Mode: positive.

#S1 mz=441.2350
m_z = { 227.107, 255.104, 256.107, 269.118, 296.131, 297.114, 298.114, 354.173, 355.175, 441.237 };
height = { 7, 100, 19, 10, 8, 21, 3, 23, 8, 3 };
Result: C25H32N2O5, [M+H]+, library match (level 2). SMILES Cc1oc2c(C)c3oc(=O)c(CCC(=O)NCCCN4CCOCC4)c(C)c3cc2c1C Stereochemistry is not determined. (Phenylpropanoids and polyketides / Coumarins and derivatives). Retention time: 256 s.
Annotated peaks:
  227.107 = C15H15O2+
  255.104 = C16H15O3+
  269.118 = C17H17O3+
  296.131 = C18H18NO3+
  297.114 = C18H17O4+
  354.173 = C21H24NO4+ (loss of C4H9NO)
  441.237 = precursor

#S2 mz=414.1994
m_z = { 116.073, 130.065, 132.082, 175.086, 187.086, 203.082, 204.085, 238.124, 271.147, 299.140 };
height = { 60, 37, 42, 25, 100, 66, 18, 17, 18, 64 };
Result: C22H27N3O5, [M+H]+: O=C(O)C1CCCN1C(=O)CCCCCN1C(=O)C2Cc3ccccc3CN2C1=O or an isomer (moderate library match). Could also be O=C(O)C1CCCN1C(=O)CCCCCn1c(O)c2n(c1=O)Cc1ccccc1C2. Retention time: 258 s.
Annotated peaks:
  116.073 = C5H10NO2+
  130.065 = C9H8N+
  132.082 = C9H10N+
  175.086 = C10H11N2O+
  187.086 = C11H11N2O+
  203.082 = C11H11N2O2+
  238.124 = C16H16NO+
  299.140 = C17H19N2O3+

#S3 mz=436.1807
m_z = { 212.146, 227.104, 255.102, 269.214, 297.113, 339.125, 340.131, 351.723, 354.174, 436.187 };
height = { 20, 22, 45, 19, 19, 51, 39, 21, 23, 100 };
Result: [M+Na]+ of C22H27N3O5: O=C(O)C1CCCN1C(=O)CCCCCN1C(=O)C2Cc3ccccc3CN2C1=O. Class: Carboxylic acids and derivatives. This ion alone may not settle the call. (p = 0.91). Retention time: 258 s.
Annotated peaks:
  212.146 = C15H18N+
  354.174 = C21H24NO4+ (loss of CH3N2NaO)
  436.187 = precursor

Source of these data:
Mass spectrometer: maXis
This injection: method: Bruker maXis qTOF, positive ESI, C18 reversed phase LC-MS/MS; run type: standard; material: natural product library compound MLS001049144
Data set: NIH Natural Products Library
